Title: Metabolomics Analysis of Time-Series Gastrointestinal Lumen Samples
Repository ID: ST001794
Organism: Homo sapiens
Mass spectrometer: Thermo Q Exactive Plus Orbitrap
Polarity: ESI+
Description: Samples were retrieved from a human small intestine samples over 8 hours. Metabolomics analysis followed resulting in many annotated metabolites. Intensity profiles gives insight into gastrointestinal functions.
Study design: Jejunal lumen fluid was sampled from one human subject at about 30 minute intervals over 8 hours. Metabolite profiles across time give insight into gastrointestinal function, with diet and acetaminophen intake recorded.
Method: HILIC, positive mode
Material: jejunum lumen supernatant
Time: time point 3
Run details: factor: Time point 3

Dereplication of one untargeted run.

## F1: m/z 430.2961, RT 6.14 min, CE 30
76.0395[45] (C2H6NO2+)
147.1167[13] (C11H15+)
158.0817[22] (C7H12NO3+)
159.1174[18] (C12H15+)
161.1328[14] (C12H17+)
199.1488[16] (C15H19+)
209.1329[24] (C16H17+)
213.1644[19] (C16H21+)
227.1436[22] (C16H19O+)
319.2437[46] (C24H31+)
337.2536[80] (C24H33O+)
355.2640[20] (C24H35O2+)
412.2859[100] (C26H38NO3+)
430.2970[46] (C26H40NO4+ (precursor))
The ion is C26H40NO4+. Estimated probability 1.00.

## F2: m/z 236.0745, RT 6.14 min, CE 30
115.0552[5] (C9H7+)
137.0618[5]
141.0008[29] (C6H5O2S+)
152.1733[5]
157.0845[5]
219.0480[100] (C12H11O2S+)
The ion is C12H14NO2S+. Estimated probability 1.00.

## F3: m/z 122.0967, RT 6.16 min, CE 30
79.0545[1] (C6H7+)
81.0701[1] (C6H9+)
107.0733[1] (C7H9N+•)
122.0967[100] (C8H12N+ (precursor))
The ion is C8H12N+. Estimated probability 1.00.

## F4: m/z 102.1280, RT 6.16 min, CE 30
58.0654[4] (C3H8N+)
60.0811[37] (C3H10N+)
74.0603[4]
74.0967[6] (C4H12N+)
85.0649[2]
102.1280[100] (C6H16N+ (precursor))
The ion is C6H16N+. Estimated probability 1.00.

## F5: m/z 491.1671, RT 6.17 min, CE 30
97.0286[9] (C5H5O2+)
215.1186[21] (C13H15N2O+)
252.1019[8] (C16H14NO2+)
255.1116[10]
269.1292[100] (C16H17N2O2+)
270.1127[11] (C16H16NO3+)
273.1236[6] (C15H17N2O3+)
287.1402[6] (C16H19N2O3+)
297.1244[49] (C17H17N2O3+)
298.1085[14] (C17H16NO4+)
315.1347[98] (C17H19N2O4+)
455.1448[8] (C23H23N2O8+)
473.1579[33] (C23H25N2O9+)
491.1668[61] (C23H27N2O10+ (precursor))
Best ion formula, uncertain: C23H27N2O10+. Estimated probability 0.53.

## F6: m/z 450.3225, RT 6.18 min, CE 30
76.0395[18] (C2H6NO2+)
107.0852[6]
135.1171[4]
158.0811[12] (C7H12NO3+)
161.1330[5] (C12H17+)
175.1480[4] (C13H19+)
198.8272[5]
201.1642[11] (C15H21+)
215.1794[10] (C16H23+)
238.1437[3] (C13H20NO3+)
321.2583[18] (C24H33+)
339.2689[28] (C24H35O+)
414.3014[100] (C26H40NO3+)
432.3146[4]
Formula C26H43NO5, ion [M+H]+. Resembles Glycoursodeoxycholic acid (CC(CCC(=O)NCC(=O)O)C1CCC2C3C(O)CC4CC(O)CCC4(C)C3CCC12C) but not peak for peak; possibly an isomer. The spectrum does not separate it from glycodeoxycholic acid (CC(CCC(=O)NCC(=O)O)C1CCC2C3CCC4CC(O)CCC4(C)C3CC(O)C12C).

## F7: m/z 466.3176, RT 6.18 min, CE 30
76.0395[32] (C2H6NO2+)
147.1169[10] (C11H15+)
158.0820[15] (C7H12NO3+ from *C(C)CCC(=O)NCC(=O)O)
161.1326[10] (C12H17+)
199.1486[14] (C15H19+)
209.1330[26] (C16H17+)
211.1481[10] (C16H19+)
213.1642[11] (C16H21+)
227.1436[21] (C16H19O+)
257.2253[12]
319.2424[42] (C24H31+)
337.2532[80] (C24H33O+)
412.2852[100] (C26H38NO3+)
430.2967[36] (C26H40NO4+)
Neutral formula C26H43NO6 ([M+H]+); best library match glycocholic acid, SMILES C12C(O)CC3CC(O)CCC3(C)C1CC(O)C1(C)C(C(C)CCC(=O)NCC(=O)O)CCC21.

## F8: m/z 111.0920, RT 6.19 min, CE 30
52.8959[1]
70.0653[22] (C4H8N+)
82.0529[1]
83.0608[2] (C4H7N2+)
88.8674[1]
111.0919[100] (C6H11N2+ (precursor))
The ion is C6H11N2+. Estimated probability 1.00.

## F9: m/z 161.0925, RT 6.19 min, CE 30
84.0446[84] (C4H6NO+)
96.0530[9]
101.0710[5] (C4H9N2O+)
116.0710[12] (C5H10NO2+)
143.9998[6]
144.0659[100] (C6H10NO3+)
161.0930[6] (C6H13N2O3+ (precursor))
The ion is C6H13N2O3+. Class: Carboxylic acids and derivatives. Estimated probability 1.00.

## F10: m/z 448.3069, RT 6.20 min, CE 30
76.0395[33] (C2H6NO2+)
133.1013[9] (C10H13+)
145.1015[8] (C11H13+)
158.0816[13] (C7H12NO3+)
159.1169[12] (C12H15+)
199.1488[14] (C15H19+)
209.1330[27] (C16H17+)
211.1491[12] (C16H19+)
213.1648[11] (C16H21+)
227.1435[28] (C16H19O+)
319.2430[49] (C24H31+)
337.2533[91] (C24H33O+)
412.2854[100] (C26H38NO3+)
430.2966[25] (C26H40NO4+)
The ion is C26H42NO5+. Estimated probability 1.00.

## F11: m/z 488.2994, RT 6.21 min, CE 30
70.0652[1] (C4H8N+)
86.0964[1] (C5H12N+)
98.0215[1] (C2H5NNaO2+)
122.0700[1]
162.1129[1] (C7H16NO3+)
170.0603[1] (C11H8NO+)
302.1526[1]
413.2652[6]
470.2894[8] (C26H41NNaO5+)
488.2993[100] (C26H43NNaO6+ (precursor))
[M+Na]+ of C26H43NO6: glycocholic acid, CC(CCC(=O)NCC(=O)O)C1CCC2C3C(O)CC4CC(O)CCC4(C)C3CC(O)C12C, or an isomer much like it. Estimated probability 0.95.
Ranked candidates for C26H43NO6 [M+Na]+: 35% glycocholic acid, CC(CCC(=O)NCC(=O)O)C1CCC2C3C(O)CC4CC(O)CCC4(C)C3CC(O)C12C; 8% glycohyocholic acid, CC(CCC(=O)NCC(=O)O)C1CCC2C3C(O)C(O)C4CC(O)CCC4(C)C3CCC12C; 7% CC(CCC(=O)NCC(=O)O)C1CCC2C3CC(O)C4CC(O)CCC4(C)C3CC(O)C12C; 5% CC(CCC(=O)NCC(=O)O)C1CCC2C3(O)CCC4CC(O)CCC4(C)C3CC(O)C12C; 45% not listed

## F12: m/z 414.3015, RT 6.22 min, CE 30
76.0395[26] (C2H6NO2+)
95.0856[6] (C7H11+)
107.0859[7] (C8H11+)
121.1015[6] (C9H13+)
135.1172[7] (C10H15+)
147.1175[8] (C11H15+)
149.1330[6] (C11H17+)
158.0816[14] (C7H12NO3+)
161.1329[8] (C12H17+)
201.1643[13] (C15H21+)
215.1801[13] (C16H23+)
321.2585[24] (C24H33+)
339.2689[35] (C24H35O+)
414.3011[100] (C26H40NO3+ (precursor))
The ion is C26H40NO3+. Estimated probability 1.00.

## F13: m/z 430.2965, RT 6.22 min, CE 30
76.0395[42] (C2H6NO2+)
158.0818[19] (C7H12NO3+)
159.1174[14] (C12H15+)
199.1488[16] (C15H19+)
209.1331[28] (C16H17+)
211.1489[12] (C16H19+)
213.1642[15] (C16H21+)
227.1436[25] (C16H19O+)
229.1597[11] (C16H21O+)
319.2430[47] (C24H31+)
337.2534[85] (C24H33O+)
355.2646[11] (C24H35O2+)
412.2856[100] (C26H38NO3+)
430.2962[31] (C26H40NO4+ (precursor))
The ion is C26H40NO4+. Class: Steroids and steroid derivatives. Estimated probability 1.00.

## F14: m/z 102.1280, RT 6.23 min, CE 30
57.0702[2] (C4H9+)
58.0655[3] (C3H8N+)
60.0811[43] (C3H10N+)
74.0608[2]
74.0965[8] (C4H12N+)
85.0649[2]
102.1280[100] (C6H16N+ (precursor))
The ion is C6H16N+. Estimated probability 1.00.

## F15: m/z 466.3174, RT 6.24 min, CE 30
76.0395[19] (C2H6NO2+)
158.0816[13] (C7H12NO3+ from *C(C)CCC(=O)NCC(=O)O)
159.1172[7] (C12H15+)
199.1487[9] (C15H19+)
209.1331[17] (C16H17+)
211.1487[6] (C16H19+)
213.1644[11] (C16H21+)
225.1644[5] (C17H21+)
227.1435[16] (C16H19O+)
227.1800[8] (C17H23+)
319.2429[30] (C24H31+)
337.2534[58] (C24H33O+)
412.2855[100] (C26H38NO3+)
430.2964[19] (C26H40NO4+)
glycocholic acid, C26H43NO6, [M+H]+, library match (level 2). SMILES CC(CCC(=O)NCC(=O)O)C1CCC2C3C(O)CC4CC(O)CCC4(C)C3CC(O)C12C

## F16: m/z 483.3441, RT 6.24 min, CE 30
76.0394[9] (C2H6NO2+)
158.0814[8] (C7H12NO3+)
199.1483[5] (C15H19+)
209.1331[10] (C16H17+)
213.1637[6] (C16H21+)
227.1439[8] (C16H19O+)
227.1799[4] (C17H23+)
319.2430[19] (C24H31+)
337.2533[39] (C24H33O+)
412.2854[100] (C26H38NO3+)
430.2962[41] (C26H40NO4+)
448.3062[12]
466.3170[9]
Formula C26H43NO6, ion [M+NH4]+. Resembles glycocholic acid (CC(CCC(=O)NCC(=O)O)C1CCC2C3C(O)CC4CC(O)CCC4(C)C3CC(O)C12C) but not peak for peak; possibly an isomer.

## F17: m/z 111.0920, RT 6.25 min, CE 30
70.0653[23] (C4H8N+)
71.9623[1]
82.0528[1]
111.0920[100] (C6H11N2+ (precursor))
The ion is C6H11N2+. Estimated probability 0.98.

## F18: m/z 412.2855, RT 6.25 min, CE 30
76.0394[52] (C2H6NO2+)
107.0857[15] (C8H11+)
158.0815[31] (C7H12NO3+)
159.1171[15] (C12H15+)
199.1485[19] (C15H19+)
209.1329[31] (C16H17+)
211.1485[14] (C16H19+)
213.1641[26] (C16H21+)
225.1642[13] (C17H21+)
227.1436[25] (C16H19O+)
227.1799[18] (C17H23+)
319.2426[43] (C24H31+)
337.2531[79] (C24H33O+)
412.2851[100] (C26H38NO3+ (precursor))
The ion is C26H38NO3+. Class: Steroids and steroid derivatives. May be an in-source fragment. Estimated probability 0.99.

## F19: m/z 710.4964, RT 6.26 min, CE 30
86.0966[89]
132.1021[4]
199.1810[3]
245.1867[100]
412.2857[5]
No confident match or formula.

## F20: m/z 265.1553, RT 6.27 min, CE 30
59.0608[4]
72.0810[3]
118.0868[3]
120.0812[100] (C8H10N+)
206.1403[3]
207.1246[4]
219.1505[4]
265.1566[12] (C14H21N2O3+ (precursor))
The ion is C14H21N2O3+. Estimated probability 1.00.

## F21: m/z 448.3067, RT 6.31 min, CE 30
76.0395[25] (C2H6NO2+)
107.0858[7] (C8H11+)
158.0816[15] (C7H12NO3+ from *C(C)CCC(=O)NCC(=O)O)
159.1172[8] (C12H15+)
199.1485[10] (C15H19+)
209.1330[21] (C16H17+)
211.1483[8] (C16H19+)
213.1643[16] (C16H21+)
227.1436[19] (C16H19O+)
227.1799[9] (C17H23+)
319.2428[33] (C24H31+)
337.2533[61] (C24H33O+)
412.2855[100] (C26H38NO3+)
430.2962[14] (C26H40NO4+)
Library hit: glycocholic acid; C26H43NO6; [M+H-H2O]+; CC(CCC(=O)NCC(=O)O)C1CCC2C3C(O)CC4CC(O)CCC4(C)C3CC(O)C12C.

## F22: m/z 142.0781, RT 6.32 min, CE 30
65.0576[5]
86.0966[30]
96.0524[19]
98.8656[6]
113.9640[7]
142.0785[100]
No annotation.

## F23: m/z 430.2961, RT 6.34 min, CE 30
76.0395[28] (C2H6NO2+)
158.0816[19] (C7H12NO3+)
159.1172[8] (C12H15+)
199.1486[14] (C15H19+)
209.1330[22] (C16H17+)
211.1485[8] (C16H19+)
213.1643[15] (C16H21+)
225.1642[8] (C17H21+)
227.1433[22] (C16H19O+)
227.1798[9] (C17H23+)
319.2428[36] (C24H31+)
337.2533[68] (C24H33O+)
412.2854[100] (C26H38NO3+)
430.2961[17] (C26H40NO4+ (precursor))
The ion is C26H40NO4+. Estimated probability 1.00.

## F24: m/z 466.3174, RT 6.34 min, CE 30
76.0394[20] (C2H6NO2+)
158.0818[13] (C7H12NO3+ from *C(C)CCC(=O)NCC(=O)O)
159.1172[6] (C12H15+)
199.1488[10] (C15H19+)
209.1329[17] (C16H17+)
211.1490[6] (C16H19+)
213.1641[13] (C16H21+)
227.1436[16] (C16H19O+)
227.1803[9] (C17H23+)
295.2434[5]
319.2428[30] (C24H31+)
337.2531[63] (C24H33O+)
412.2856[100] (C26H38NO3+)
430.2953[18] (C26H40NO4+)
C26H43NO6, seen as [M+H]+. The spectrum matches glycocholic acid, CC(CCC(=O)NCC(=O)O)C1CCC2C3C(O)CC4CC(O)CCC4(C)C3CC(O)C12C (MSI level 2).

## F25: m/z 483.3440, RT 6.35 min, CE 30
76.0394[9] (C2H6NO2+)
158.0813[6] (C7H12NO3+)
162.1128[57]
199.1491[3]
209.1339[11] (C16H17+)
213.1645[6] (C16H21+)
227.1436[7] (C16H19O+)
319.2430[18] (C24H31+)
337.2534[38] (C24H33O+)
412.2855[100] (C26H38NO3+)
424.1793[7]
430.2958[39]
448.3058[11]
466.3173[9]
C26H43NO6, [M+NH4]+: glycocholic acid or an isomer (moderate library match). CC(CCC(=O)NCC(=O)O)C1CCC2C3C(O)CC4CC(O)CCC4(C)C3CC(O)C12C

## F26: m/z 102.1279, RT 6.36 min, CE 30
58.0654[3] (C3H8N+)
60.0811[41] (C3H10N+)
74.0602[4]
74.0965[8] (C4H12N+)
85.0648[3]
88.0448[2]
88.9009[2]
102.1280[100] (C6H16N+ (precursor))
The ion is C6H16N+. Class: Organonitrogen compounds. Estimated probability 1.00.

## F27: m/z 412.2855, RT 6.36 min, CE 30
76.0395[31] (C2H6NO2+)
107.0858[9] (C8H11+)
158.0816[21] (C7H12NO3+)
159.1172[11] (C12H15+)
199.1486[13] (C15H19+)
209.1331[20] (C16H17+)
211.1486[9] (C16H19+)
213.1642[18] (C16H21+)
225.1643[9] (C17H21+)
227.1439[17] (C16H19O+)
227.1803[12] (C17H23+)
319.2428[36] (C24H31+)
337.2532[72] (C24H33O+)
412.2854[100] (C26H38NO3+ (precursor))
The ion is C26H38NO3+. May be an in-source fragment. Estimated probability 0.99.

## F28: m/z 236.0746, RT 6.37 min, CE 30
77.9202[6]
95.0491[10] (C6H7O+)
141.0008[13] (C6H5O2S+ from *S(=O)(=O)c1ccccc1)
219.0485[100] (C12H11O2S+)
Best structure, with high confidence: Diphenylsulfone, O=S(=O)(c1ccccc1)c1ccccc1 (C12H10O2S, [M+NH4]+). Class: Benzene and substituted derivatives. Estimated probability 0.95.
Ranked candidates for C12H10O2S [M+NH4]+: 95% Diphenylsulfone, O=S(=O)(c1ccccc1)c1ccccc1; 5% not listed

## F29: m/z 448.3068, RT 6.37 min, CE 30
76.0395[20] (C2H6NO2+)
158.0816[14] (C7H12NO3+)
159.1173[7] (C12H15+)
199.1487[8] (C15H19+)
209.1331[18] (C16H17+)
211.1491[7] (C16H19+)
213.1645[14] (C16H21+)
227.1436[15] (C16H19O+)
227.1802[9] (C17H23+)
241.1959[6] (C18H25+)
319.2430[30] (C24H31+)
337.2534[58] (C24H33O+)
412.2856[100] (C26H38NO3+)
430.2960[17] (C26H40NO4+)
The ion is C26H42NO5+. Estimated probability 1.00.

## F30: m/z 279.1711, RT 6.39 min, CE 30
69.0700[3]
86.0966[100] (C5H12N+)
120.0812[4] (C8H10N+)
166.0869[8] (C9H12NO2+)
279.1712[6] (C15H23N2O3+ (precursor))
The ion is C15H23N2O3+. Class: Carboxylic acids and derivatives. Estimated probability 1.00.

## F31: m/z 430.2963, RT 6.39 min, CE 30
76.0395[33] (C2H6NO2+)
158.0816[20] (C7H12NO3+)
159.1173[14] (C12H15+)
199.1487[15] (C15H19+)
209.1330[23] (C16H17+)
211.1487[11] (C16H19+)
213.1643[17] (C16H21+)
225.1644[10] (C17H21+)
227.1433[23] (C16H19O+)
227.1798[10] (C17H23+)
319.2429[37] (C24H31+)
337.2533[66] (C24H33O+)
412.2855[100] (C26H38NO3+)
430.2962[31] (C26H40NO4+ (precursor))
The ion is C26H40NO4+. Estimated probability 1.00.

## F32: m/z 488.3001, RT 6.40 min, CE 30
122.0694[1]
122.0794[1]
413.2677[7] (C24H38NaO4+)
470.2877[7] (C26H41NNaO5+)
488.2993[100] (C26H43NNaO6+ (precursor))
[M+Na]+ of C26H43NO6: glycocholic acid, CC(CCC(=O)NCC(=O)O)C1CCC2C3C(O)CC4CC(O)CCC4(C)C3CC(O)C12C, or an isomer much like it. Class: Steroids and steroid derivatives. Estimated probability 0.97.
Ranked candidates for C26H43NO6 [M+Na]+: 36% glycocholic acid, CC(CCC(=O)NCC(=O)O)C1CCC2C3C(O)CC4CC(O)CCC4(C)C3CC(O)C12C; 8% glycohyocholic acid, CC(CCC(=O)NCC(=O)O)C1CCC2C3C(O)C(O)C4CC(O)CCC4(C)C3CCC12C; 7% CC(CCC(=O)NCC(=O)O)C1CCC2C3CC(O)C4CC(O)CCC4(C)C3CC(O)C12C; 5% CC(CCC(=O)NCC(=O)O)C1CCC2C3(O)CCC4CC(O)CCC4(C)C3CC(O)C12C; 44% not listed

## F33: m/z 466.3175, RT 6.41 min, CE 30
76.0395[20] (C2H6NO2+)
158.0817[13] (C7H12NO3+ from *C(C)CCC(=O)NCC(=O)O)
159.1172[9] (C12H15+)
199.1488[10] (C15H19+)
209.1333[15] (C16H17+)
211.1492[7] (C16H19+)
213.1641[10] (C16H21+)
225.1646[8] (C17H21+)
227.1438[14] (C16H19O+)
227.1801[7] (C17H23+)
319.2429[31] (C24H31+)
337.2534[53] (C24H33O+)
412.2858[100] (C26H38NO3+)
430.2963[44] (C26H40NO4+)
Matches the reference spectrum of glycocholic acid. Formula C26H43NO6, ion [M+H]+, structure C(=O)(O)CNC(=O)CCC(C)C1CCC2C3C(O)CC4CC(O)CCC4(C)C3CC(O)C12C. A positional isomer or stereoisomer could give the same spectrum.
